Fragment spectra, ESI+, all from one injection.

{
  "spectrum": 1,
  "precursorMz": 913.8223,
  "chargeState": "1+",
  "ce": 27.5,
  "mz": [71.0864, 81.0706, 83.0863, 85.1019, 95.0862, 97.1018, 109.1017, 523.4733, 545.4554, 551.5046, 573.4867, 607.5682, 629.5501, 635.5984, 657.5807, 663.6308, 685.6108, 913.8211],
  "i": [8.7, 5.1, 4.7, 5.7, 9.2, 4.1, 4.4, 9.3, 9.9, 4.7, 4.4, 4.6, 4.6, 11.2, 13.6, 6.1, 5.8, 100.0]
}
Tentative composition C57H110NaO6+. Retention time: 1494 s.
Peaks:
71.0864 C5H11+
81.0706 C6H9+
83.0863 C6H11+
85.1019 C6H13+
95.0862 C7H11+
97.1018 C7H13+
109.1017 C8H13+
545.4554 C33H62NaO4+
573.4867 C35H66NaO4+
629.5501 C39H74NaO4+
657.5807 C41H78NaO4+
913.8211 C57H110NaO6+ (precursor)

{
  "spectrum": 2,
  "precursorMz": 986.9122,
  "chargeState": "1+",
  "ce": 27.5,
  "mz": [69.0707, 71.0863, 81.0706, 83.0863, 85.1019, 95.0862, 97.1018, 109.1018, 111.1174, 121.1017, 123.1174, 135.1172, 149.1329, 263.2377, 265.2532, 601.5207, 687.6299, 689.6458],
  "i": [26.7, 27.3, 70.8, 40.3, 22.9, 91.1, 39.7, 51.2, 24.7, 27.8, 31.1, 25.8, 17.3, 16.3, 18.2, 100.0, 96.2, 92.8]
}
Level 3: TG 60:3 | C63H116O6 | [M+NH4]+. Retention time: 1494 s.
Peaks:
69.0707 C5H9+
71.0863 C5H11+
81.0706 C6H9+
83.0863 C6H11+
85.1019 C6H13+
95.0862 C7H11+
97.1018 C7H13+
109.1018 C8H13+
111.1174 C8H15+
263.2377 C18H31O+
265.2532 C18H33O+
601.5207 C39H69O4+
687.6299 C45H83O4+
689.6458 C45H85O4+

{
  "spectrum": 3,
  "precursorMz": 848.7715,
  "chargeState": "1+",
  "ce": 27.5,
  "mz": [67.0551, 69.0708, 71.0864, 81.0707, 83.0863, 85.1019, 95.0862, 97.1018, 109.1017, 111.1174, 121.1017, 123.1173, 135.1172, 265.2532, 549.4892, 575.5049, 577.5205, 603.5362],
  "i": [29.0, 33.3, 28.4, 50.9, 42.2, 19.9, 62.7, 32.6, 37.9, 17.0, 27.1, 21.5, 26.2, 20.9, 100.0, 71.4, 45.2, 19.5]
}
triacylglycerol; TG 50:2; C53H98O6; [M+NH4]+. Retention time: 1495 s.
Peaks:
67.0551 C5H7+
69.0708 C5H9+
71.0864 C5H11+
81.0707 C6H9+
83.0863 C6H11+
85.1019 C6H13+
95.0862 C7H11+
97.1018 C7H13+
109.1017 C8H13+
111.1174 C8H15+
265.2532 C18H33O+
549.4892 C35H65O4+
575.5049 C37H67O4+
577.5205 C37H69O4+
603.5362 C39H71O4+

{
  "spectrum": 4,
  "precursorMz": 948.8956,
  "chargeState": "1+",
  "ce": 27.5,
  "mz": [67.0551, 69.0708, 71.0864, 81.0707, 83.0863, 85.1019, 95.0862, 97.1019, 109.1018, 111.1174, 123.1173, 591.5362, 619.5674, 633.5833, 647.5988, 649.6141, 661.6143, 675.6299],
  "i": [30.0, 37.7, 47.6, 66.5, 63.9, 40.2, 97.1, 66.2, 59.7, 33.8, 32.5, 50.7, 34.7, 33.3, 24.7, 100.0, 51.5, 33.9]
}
Level 3: TG 57:1 | C60H114O6 | [M+NH4]+. Retention time: 1495 s.
Peaks:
67.0551 C5H7+
69.0708 C5H9+
71.0864 C5H11+
81.0707 C6H9+
83.0863 C6H11+
85.1019 C6H13+
95.0862 C7H11+
97.1019 C7H13+
109.1018 C8H13+
111.1174 C8H15+
591.5362 C38H71O4+
619.5674 C40H75O4+
633.5833 C41H77O4+
647.5988 C42H79O4+
649.6141 C42H81O4+
661.6143 C43H81O4+
675.6299 C44H83O4+

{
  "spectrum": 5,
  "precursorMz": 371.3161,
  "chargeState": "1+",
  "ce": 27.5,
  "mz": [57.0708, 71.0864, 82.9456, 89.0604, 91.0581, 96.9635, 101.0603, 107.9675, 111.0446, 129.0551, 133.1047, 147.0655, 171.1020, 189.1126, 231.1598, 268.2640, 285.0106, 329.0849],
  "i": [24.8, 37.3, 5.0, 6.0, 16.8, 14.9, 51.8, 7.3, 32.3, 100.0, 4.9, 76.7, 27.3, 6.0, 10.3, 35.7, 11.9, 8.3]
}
Level 3: C22H42O4 | [M+H]+ | Di(2-ethylhexyl) adipate or isomer | C(=O)(CCCCC(=O)OCC(CC)CCCC)OCC(CC)CCCC. Compound class: Lipids and lipid-like molecules / Fatty Acyls. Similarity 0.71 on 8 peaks. Retention time: 1494 s.
Peaks:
57.0708 C4H9+
71.0864 C5H11+
101.0603 C5H9O2+
111.0446 C6H7O2+
129.0551 C6H9O3+
147.0655 C6H11O4+

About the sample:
Organism: Homo sapiens
Mass spectrometer: Thermo Q Exactive Orbitrap
Study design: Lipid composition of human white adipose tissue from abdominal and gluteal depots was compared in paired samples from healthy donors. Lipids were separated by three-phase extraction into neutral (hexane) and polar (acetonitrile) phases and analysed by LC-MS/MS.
Extract: hexane phase (neutral lipids)
Material: adipose tissue
Clinical group: healthy
Sample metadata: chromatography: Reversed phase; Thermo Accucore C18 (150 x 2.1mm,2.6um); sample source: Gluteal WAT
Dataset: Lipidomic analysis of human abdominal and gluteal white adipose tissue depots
